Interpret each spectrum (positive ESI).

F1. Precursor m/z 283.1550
57.0709;100% (C4H9+)|69.0708;73% (C5H9+)|71.0864;55% (C5H11+)|81.0707;67% (C6H9+)|83.0861;57% (C6H11+)|89.0604;96% (C4H9O2+ (loss of C11H14O3))|95.0862;97% (C7H11+ (loss of C8H12O5))|97.0655;35% (C6H9O+ (loss of C9H14O4))|97.1020;51% (C7H13+ (loss of C8H10O5))|101.0605;62% (C5H9O2+ (loss of C10H14O3))|109.1018;41% (C8H13+ (loss of C7H10O5))|133.0866;38% (C6H13O3+ (loss of C9H10O2))|135.1172;47% (C10H15+ (loss of C5H8O5))|265.2543;42%
Assignment: Likely formula C15H22O5 ([M+H]+, ion C15H23O5+). Elutes at 20.0 min.

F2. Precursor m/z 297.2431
69.0708;77% (C5H9+)|71.0865;55% (C5H11+)|83.0865;81% (C6H11+)|95.0495;51% (C6H7O+)|95.0863;100% (C7H11+)|97.1014;69% (C7H13+)|135.1175;65% (C10H15+ (loss of C8H18O3))|279.1412;57%|282.0503;65%|283.0322;78%
Assignment: The ion is C18H33O3+. Elutes at 19.9 min.
Candidates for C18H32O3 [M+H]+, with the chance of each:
octadeca-1,3,5-triene-1,1,2-triol, CCCCCCCCCCCCC=CC=CC(O)=C(O)O (0.05)
octadeca-2,4-dieneperoxoic acid, CCCCCCCCCCCCCC=CC=CC(=O)OO (0.04)
other (0.91)

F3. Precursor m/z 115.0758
55.0552;7% (C4H7+ (loss of C2H4O2))|57.0347;7% (C3H5O+ (loss of C3H6O))|59.0502;6% (C3H7O+ (loss of C3H4O))|69.0707;100% (C5H9+ (loss of CH2O2))|70.0661;10%|71.0501;6% (C4H7O+ (loss of C2H4O))|73.0657;11% (C4H9O+ (loss of C2H2O))|75.0273;6%|93.0376;10%|97.0654;55% (C6H9O+ (loss of H2O))|115.0758;10% (C6H11O2+ (precursor))
Assignment: Best formula C6H10O2 as [M+H]+; not identified further. Elutes at 19.7 min.

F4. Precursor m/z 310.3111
55.0552;33% (C4H7+)|57.0709;43% (C4H9+)|63.9685;5%|69.0707;97% (C5H9+)|71.0865;44% (C5H11+)|83.0863;89% (C6H11+)|85.1020;34% (C6H13+)|97.1019;100% (C7H13+)|111.1175;39% (C8H15+ (loss of C12H25NO))|123.0810;5% (C8H11O+ (loss of C12H29N))|125.1330;7% (C9H17+ (loss of C11H23NO))|265.0495;6%|269.2828;6%
Assignment: The ion is C20H40NO+. Elutes at 19.9 min.

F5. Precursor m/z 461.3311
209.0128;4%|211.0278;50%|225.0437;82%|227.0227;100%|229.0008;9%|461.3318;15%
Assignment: No confident match or formula. Elutes at 19.8 min.

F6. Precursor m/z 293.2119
69.0705;5% (C5H9+)|71.0865;13% (C5H11+)|81.0707;7% (C6H9+)|84.9915;5% (C3HO3+)|87.9184;5%|95.0498;10% (C6H7O+ (loss of C12H22O2))|95.0863;7% (C7H11+ (loss of C11H18O3))|107.0863;6% (C8H11+ (loss of C10H18O3))|109.1021;10% (C8H13+ (loss of C10H16O3))|151.1125;100% (C10H15O+ (loss of C8H14O2))|165.1276;7% (C11H17O+ (loss of C7H12O2))|293.2122;11% (C18H29O3+ (precursor))
Assignment: The ion is C18H29O3+. Elutes at 19.9 min.

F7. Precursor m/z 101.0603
55.0552;100% (C4H7+ (loss of CH2O2))|59.0500;33% (C3H7O+ (loss of C2H2O))|60.0453;16%|83.0498;97% (C5H7O+ (loss of H2O))|101.0605;54% (C5H9O2+ (precursor))
Assignment: Likely formula C5H8O2 ([M+H]+, ion C5H9O2+). Elutes at 19.8 min.
Candidates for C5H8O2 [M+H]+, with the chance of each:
Gamma-Valerolactone, CC1CCC(=O)O1 (0.27)
4-ethyloxetan-2-one, CCC1CC(=O)O1 (0.04)
5-valerolactone, O=C1CCCCO1 (0.04)
pent-2-enoic acid, CCC=CC(=O)O (0.04)
other (0.61)

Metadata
Organism: Mus musculus
Instrument: Q-Exactive
Study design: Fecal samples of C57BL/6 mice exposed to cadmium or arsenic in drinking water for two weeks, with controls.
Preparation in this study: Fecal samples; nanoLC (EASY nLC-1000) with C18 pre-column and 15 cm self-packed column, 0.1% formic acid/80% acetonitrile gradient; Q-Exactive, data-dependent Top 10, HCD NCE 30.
Medium: drinking water
Time: 2 weeks exposure
Method: nanoLC Q-Exactive positive DDA
Strain: C57BL/6
Material: feces
Title: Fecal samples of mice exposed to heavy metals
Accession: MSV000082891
